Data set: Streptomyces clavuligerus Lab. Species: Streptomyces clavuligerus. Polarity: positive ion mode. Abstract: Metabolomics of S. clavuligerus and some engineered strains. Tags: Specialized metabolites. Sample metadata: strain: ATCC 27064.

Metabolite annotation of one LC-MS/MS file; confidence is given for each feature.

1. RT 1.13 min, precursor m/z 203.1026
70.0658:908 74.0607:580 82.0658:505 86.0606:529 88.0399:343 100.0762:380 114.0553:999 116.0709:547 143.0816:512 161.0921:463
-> Composition C8H15N2O4+; not identified further. May be an in-source fragment. Estimated probability 0.99.
Annotated peaks: 161.0921 = C6H13N2O3+ loss of C2H2O | 143.0816 = C6H11N2O2+ loss of C2H4O2 | 116.0709 = C5H10NO2+ loss of C3H5NO2 | 114.0553 = C5H8NO2+ loss of C3H7NO2 | 100.0762 = C5H10NO+ loss of C3H5NO3 | 88.0399 = C3H6NO2+ loss of C5H9NO2 | 86.0606 = C4H8NO+ loss of C4H7NO3 | 82.0658 = C5H8N+ loss of C3H7NO4 | 74.0607 = C3H8NO+ loss of C5H7NO3 | 70.0658 = C4H8N+ loss of C4H7NO4

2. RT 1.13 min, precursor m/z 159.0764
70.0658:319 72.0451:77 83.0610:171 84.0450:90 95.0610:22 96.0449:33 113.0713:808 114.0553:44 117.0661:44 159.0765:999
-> 5-hydroxyectoine, C6H10N2O3, [M+H]+, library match (level 2). SMILES CC1=NC(C(=O)O)C(O)CN1 A positional isomer or stereoisomer could give the same spectrum.
Annotated peaks: 159.0765 = C6H11N2O3+ precursor | 117.0661 = C4H9N2O2+ loss of C2H2O | 113.0713 = C5H9N2O+ loss of CH2O2 | 96.0449 = C5H6NO+ loss of CH5NO2 | 95.0610 = C5H7N2+ loss of CH2O2 + H2O | 84.0450 = C4H6NO+ loss of C2H5NO2 | 83.0610 = C4H7N2+ loss of C2H4O3 | 72.0451 = C3H6NO+ loss of C3H5NO2

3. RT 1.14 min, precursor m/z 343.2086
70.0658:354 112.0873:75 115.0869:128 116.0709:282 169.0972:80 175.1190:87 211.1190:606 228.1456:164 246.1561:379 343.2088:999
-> Ion C14H27N6O4+, likely [M+H]+ of C14H26N6O4; structure open. Estimated probability 0.99.
Ranked candidates for C14H26N6O4 [M+H]+: Ala-Arg-Pro, CC(N)C(=O)NC(CCCN=C(N)N)C(=O)N1CCCC1C(=O)O: 0.44 | something else: 0.56
Annotated peaks: 343.2088 = C14H27N6O4+ precursor | 246.1561 = C9H20N5O3+ loss of C5H7NO | 228.1456 = C9H18N5O2+ loss of C5H9NO2 | 211.1190 = C9H15N4O2+ loss of C5H12N2O2 | 175.1190 = C6H15N4O2+ loss of C8H12N2O2 | 169.0972 = C8H13N2O2+ loss of C6H14N4O2 | 116.0709 = C5H10NO2+ | 115.0869 = C5H11N2O+ | 112.0873 = C5H10N3+ | 70.0658 = C4H8N+

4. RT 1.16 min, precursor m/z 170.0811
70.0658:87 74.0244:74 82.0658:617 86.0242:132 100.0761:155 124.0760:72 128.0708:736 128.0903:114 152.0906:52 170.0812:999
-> Composition C8H12NO3+; not identified further. Estimated probability 0.99.
Annotated peaks: 170.0812 = C8H12NO3+ precursor | 128.0708 = C6H10NO2+ loss of C2H2O | 124.0760 = C7H10NO+ loss of CH2O2 | 100.0761 = C5H10NO+ loss of C3H2O2 | 86.0242 = C3H4NO2+ loss of C5H8O | 82.0658 = C5H8N+ loss of C3H4O3 | 74.0244 = C2H4NO2+ loss of C6H8O | 70.0658 = C4H8N+ loss of C4H4O3

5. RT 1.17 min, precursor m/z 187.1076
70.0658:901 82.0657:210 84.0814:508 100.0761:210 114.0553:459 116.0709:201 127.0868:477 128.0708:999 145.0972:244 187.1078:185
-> Composition C8H15N2O3+; not identified further. Class: Carboxylic acids and derivatives. May be an in-source fragment. Estimated probability 0.99.
Annotated peaks: 187.1078 = C8H15N2O3+ precursor | 145.0972 = C6H13N2O2+ loss of C2H2O | 128.0708 = C6H10NO2+ loss of C2H5NO | 127.0868 = C6H11N2O+ loss of C2H4O2 | 116.0709 = C5H10NO2+ loss of C3H5NO | 114.0553 = C5H8NO2+ loss of C3H7NO | 100.0761 = C5H10NO+ loss of C3H5NO2 | 84.0814 = C5H10N+ loss of C3H5NO3 | 82.0657 = C5H8N+ loss of C3H7NO3 | 70.0658 = C4H8N+ loss of C4H7NO3

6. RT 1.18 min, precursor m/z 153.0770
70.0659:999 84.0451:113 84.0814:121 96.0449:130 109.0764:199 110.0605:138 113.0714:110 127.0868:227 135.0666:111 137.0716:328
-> Composition C6H9N4O+; not identified further. Estimated probability 0.97.
Annotated peaks: 135.0666 = C6H7N4+ loss of H2O | 113.0714 = C5H9N2O+ loss of CN2 | 96.0449 = C5H6NO+ loss of CH3N3 | 84.0451 = C4H6NO+ loss of C2H3N3 | 70.0659 = C4H8N+ loss of C2HN3O

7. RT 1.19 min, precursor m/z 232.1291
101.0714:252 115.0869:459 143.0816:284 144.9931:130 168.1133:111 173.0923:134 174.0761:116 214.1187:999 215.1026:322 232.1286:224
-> Ion C9H18N3O4+, likely [M+H]+ of C9H17N3O4; structure open. Estimated probability 0.97.
Annotated peaks: 232.1286 = C9H18N3O4+ precursor | 215.1026 = C9H15N2O4+ loss of NH3 | 214.1187 = C9H16N3O3+ loss of H2O | 174.0761 = C7H12NO4+ loss of C2H6N2 | 173.0923 = C7H13N2O3+ loss of C2H5NO | 168.1133 = C8H14N3O+ loss of CH2O2 + H2O | 143.0816 = C6H11N2O2+ loss of C3H7NO2 | 115.0869 = C5H11N2O+ loss of C4H7NO3 | 101.0714 = C4H9N2O+ loss of C5H9NO3

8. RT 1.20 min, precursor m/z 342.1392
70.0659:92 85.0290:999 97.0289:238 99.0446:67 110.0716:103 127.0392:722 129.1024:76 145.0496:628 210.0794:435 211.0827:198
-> Ion C12H24NO10+, likely [M+NH4]+ of C12H20O10; structure open. Estimated probability 0.95.
Ranked candidates for C12H20O10 [M+NH4]+: bis-fructose 2',1:2,1'-dianhydride, OCC1OC2(COC3(CO2)OC(CO)C(O)C3O)C(O)C1O: 0.11 | OCC1OC(O)C(O)C(O)C1OC1OC2COC(C2O)C1O: 0.10 | OCC1OC2OCC3(OCC(O)C(O)C3O)OC2C(O)C1O: 0.10 | OCC1OC2OC3C(OC(CO)C(O)C3O)OC2C(O)C1O: 0.10 | OCC1OC2OCC3(OC(CO)C(O)C3O)OC2C(O)C1O: 0.09 | something else: 0.50
Annotated peaks: 145.0496 = C6H9O4+ loss of C6H15NO6 | 127.0392 = C6H7O3+ | 99.0446 = C5H7O2+ | 97.0289 = C5H5O2+ | 85.0290 = C4H5O2+

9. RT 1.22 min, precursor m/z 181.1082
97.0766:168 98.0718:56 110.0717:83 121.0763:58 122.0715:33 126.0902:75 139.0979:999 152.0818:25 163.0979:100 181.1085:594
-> Ion C8H13N4O+, likely [M+H]+ of C8H12N4O; structure open. Estimated probability 0.97.
Annotated peaks: 181.1085 = C8H13N4O+ precursor | 163.0979 = C8H11N4+ loss of H2O | 139.0979 = C6H11N4+ loss of C2H2O | 121.0763 = C7H9N2+ loss of CH4N2O | 110.0717 = C5H8N3+ loss of C3H5NO | 98.0718 = C4H8N3+ loss of C4H5NO | 97.0766 = C5H9N2+ loss of C3H4N2O

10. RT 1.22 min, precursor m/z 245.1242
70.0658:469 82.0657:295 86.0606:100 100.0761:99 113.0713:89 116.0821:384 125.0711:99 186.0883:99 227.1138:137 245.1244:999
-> Composition C9H17N4O4+; not identified further. Estimated probability 0.99.
Annotated peaks: 245.1244 = C9H17N4O4+ precursor | 227.1138 = C9H15N4O3+ loss of H2O | 186.0883 = C7H12N3O3+ loss of C2H5NO | 125.0711 = C6H9N2O+ loss of C3H8N2O3 | 116.0821 = C4H10N3O+ loss of C5H7NO3 | 113.0713 = C5H9N2O+ loss of C4H8N2O3 | 100.0761 = C5H10NO+ loss of C4H7N3O3 | 86.0606 = C4H8NO+ loss of C5H9N3O3 | 82.0657 = C5H8N+ loss of C4H9N3O4 | 70.0658 = C4H8N+ loss of C5H9N3O4

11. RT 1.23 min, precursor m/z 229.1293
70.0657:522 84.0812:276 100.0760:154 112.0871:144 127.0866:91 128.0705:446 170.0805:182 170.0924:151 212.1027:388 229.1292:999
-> Ion C9H17N4O3+, likely [M+H]+ of C9H16N4O3; structure open. Estimated probability 0.77.
Annotated peaks: 229.1292 = C9H17N4O3+ precursor | 212.1027 = C9H14N3O3+ loss of NH3 | 170.0924 = C7H12N3O2+ loss of C2H5NO | 128.0705 = C6H10NO2+ loss of C3H7N3O | 127.0866 = C6H11N2O+ loss of C3H6N2O2 | 112.0871 = C5H10N3+ loss of C4H7NO3 | 100.0760 = C5H10NO+ loss of C4H7N3O2 | 84.0812 = C5H10N+ loss of C4H7N3O3 | 70.0657 = C4H8N+ loss of C5H9N3O3

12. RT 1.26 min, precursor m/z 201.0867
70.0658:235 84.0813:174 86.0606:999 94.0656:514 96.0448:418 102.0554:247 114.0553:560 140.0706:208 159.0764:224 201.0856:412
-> Composition C8H13N2O4+; not identified further. Estimated probability 0.99.
Ranked candidates for C8H12N2O4 [M+H]+: NC(CC1CN2C(=O)CC2O1)C(=O)O: 0.16 | something else: 0.84
Annotated peaks: 201.0856 = C8H13N2O4+ precursor | 159.0764 = C6H11N2O3+ loss of C2H2O | 140.0706 = C7H10NO2+ loss of CH3NO2 | 114.0553 = C5H8NO2+ loss of C3H5NO2 | 102.0554 = C4H8NO2+ loss of C4H5NO2 | 96.0448 = C5H6NO+ loss of C3H7NO3 | 94.0656 = C6H8N+ loss of C2H5NO4 | 86.0606 = C4H8NO+ loss of C4H5NO3 | 84.0813 = C5H10N+ loss of C3H3NO4 | 70.0658 = C4H8N+ loss of C4H5NO4

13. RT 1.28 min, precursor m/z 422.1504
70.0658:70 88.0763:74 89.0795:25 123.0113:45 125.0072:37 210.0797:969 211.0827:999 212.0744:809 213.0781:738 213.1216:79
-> Not annotated.

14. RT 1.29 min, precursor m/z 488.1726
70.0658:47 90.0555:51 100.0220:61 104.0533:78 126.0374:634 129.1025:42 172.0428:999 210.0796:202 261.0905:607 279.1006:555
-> Unassigned.

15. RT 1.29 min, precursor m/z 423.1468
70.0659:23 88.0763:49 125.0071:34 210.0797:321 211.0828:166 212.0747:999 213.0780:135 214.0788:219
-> No confident match or formula.

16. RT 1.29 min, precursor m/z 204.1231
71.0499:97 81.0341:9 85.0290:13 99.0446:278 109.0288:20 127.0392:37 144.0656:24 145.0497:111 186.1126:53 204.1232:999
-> Composition C9H18NO4+; not identified further. Estimated probability 1.00.
Annotated peaks: 204.1232 = C9H18NO4+ precursor | 186.1126 = C9H16NO3+ loss of H2O | 145.0497 = C6H9O4+ loss of C3H9N | 144.0656 = C6H10NO3+ loss of C3H8O | 127.0392 = C6H7O3+ loss of C3H11NO | 109.0288 = C6H5O2+ loss of C3H13NO2 | 99.0446 = C5H7O2+ loss of C4H11NO2 | 85.0290 = C4H5O2+ loss of C5H13NO2 | 71.0499 = C4H7O+ loss of C5H11NO3

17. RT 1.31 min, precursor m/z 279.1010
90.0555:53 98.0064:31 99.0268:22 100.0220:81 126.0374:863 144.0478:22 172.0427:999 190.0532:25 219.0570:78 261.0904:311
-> The ion is best explained as C10H19N2O5S+. Co-elutes with 14, which gives this ion as a fragment: possibly formed in the source.
Annotated peaks: 261.0904 = C10H17N2O4S+ loss of H2O | 172.0427 = C7H10NO2S+ loss of C3H9NO3 | 126.0374 = C6H8NS+ loss of C4H11NO5 | 100.0220 = C4H6NS+ loss of C6H13NO5 | 90.0555 = C3H8NO2+ loss of C7H11NO3S

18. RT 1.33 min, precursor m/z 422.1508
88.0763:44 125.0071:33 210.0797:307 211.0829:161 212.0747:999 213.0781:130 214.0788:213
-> Not annotated.

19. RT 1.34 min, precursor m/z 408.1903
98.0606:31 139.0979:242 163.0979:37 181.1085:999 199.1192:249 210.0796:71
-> No annotation.

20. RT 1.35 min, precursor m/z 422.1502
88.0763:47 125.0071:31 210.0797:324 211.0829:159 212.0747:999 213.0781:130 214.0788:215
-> No annotation.
